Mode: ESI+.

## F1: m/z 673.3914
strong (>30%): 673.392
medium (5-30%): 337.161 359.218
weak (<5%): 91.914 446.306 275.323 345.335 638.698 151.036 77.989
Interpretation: Ion C36H58NaO10+, likely [M+Na]+ of C36H58O10; structure open. Likely class: Steroids and steroid derivatives. Retention 180 s.
Peaks:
- 151.036 C6H8NaO3+
- 337.161 C16H26NaO6+
- 345.335 C21H45O3+
- 359.218 C20H32NaO4+
- 673.392 C36H58NaO10+ precursor

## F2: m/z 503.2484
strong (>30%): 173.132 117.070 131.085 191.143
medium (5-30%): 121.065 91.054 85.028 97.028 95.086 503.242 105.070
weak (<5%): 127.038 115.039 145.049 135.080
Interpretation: The ion is C24H39O11+. Retention 187 s.
Peaks:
- 85.028 C4H5O2+
- 91.054 C7H7+
- 95.086 C7H11+
- 97.028 C5H5O2+
- 105.070 C8H9+
- 117.070 C9H9+
- 121.065 C8H9O+
- 127.038 C6H7O3+
- 131.085 C10H11+
- 173.132 C13H17+
- 191.143 C13H19O+
- 503.242 C24H39O11+ precursor

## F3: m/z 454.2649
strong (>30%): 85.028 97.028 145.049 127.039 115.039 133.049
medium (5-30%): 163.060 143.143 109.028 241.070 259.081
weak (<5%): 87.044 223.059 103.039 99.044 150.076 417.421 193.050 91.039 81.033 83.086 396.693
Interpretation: Ion C20H40NO10+, likely [M+NH4]+ of C20H36O10; structure open. Retention 191 s.
Peaks:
- 85.028 C4H5O2+
- 87.044 C4H7O2+
- 97.028 C5H5O2+
- 109.028 C6H5O2+
- 115.039 C5H7O3+
- 127.039 C6H7O3+
- 133.049 C5H9O4+
- 143.143 C9H19O+
- 145.049 C6H9O4+
- 163.060 C6H11O5+
- 241.070 C11H13O6+

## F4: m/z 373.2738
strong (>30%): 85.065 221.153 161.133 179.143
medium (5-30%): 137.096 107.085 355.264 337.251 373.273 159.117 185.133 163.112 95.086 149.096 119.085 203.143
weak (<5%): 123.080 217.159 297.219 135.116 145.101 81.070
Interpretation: The ion is C24H37O3+. Likely class: Steroids and steroid derivatives. Retention 191 s.
Peaks:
- 81.070 C6H9+
- 85.065 C5H9O+
- 95.086 C7H11+
- 107.085 C8H11+
- 119.085 C9H11+
- 123.080 C8H11O+
- 135.116 C10H15+
- 137.096 C9H13O+
- 145.101 C11H13+
- 149.096 C10H13O+
- 159.117 C12H15+
- 161.133 C12H17+
- 163.112 C11H15O+
- 179.143 C12H19O+
- 185.133 C14H17+
- 203.143 C14H19O+
- 217.159 C15H21O+
- 221.153 C14H21O2+
- 337.251 C24H33O+ (2 H2O lost)
- 355.264 C24H35O2+ (H2O lost)
- 373.273 C24H37O3+ precursor

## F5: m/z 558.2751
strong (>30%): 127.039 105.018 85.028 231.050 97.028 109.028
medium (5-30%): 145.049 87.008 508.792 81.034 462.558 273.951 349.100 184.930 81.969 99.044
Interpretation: Ion C23H44NO14+, likely [M+NH4]+ of C23H40O14; structure open. Retention 193 s.
Peaks:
- 81.034 C5H5O+
- 85.028 C4H5O2+
- 87.008 C3H3O3+
- 97.028 C5H5O2+
- 99.044 C5H7O2+
- 105.018 C3H5O4+
- 109.028 C6H5O2+
- 127.039 C6H7O3+
- 145.049 C6H9O4+
- 231.050 C9H11O7+

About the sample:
Species: Cucumis melo
MS platform: Q Exactive
Material: root, start section
Time: 5 days
Genotype: pps mutant
Treatment: Bacillus velezensis FZB42
Project: bacterized roots
Accession: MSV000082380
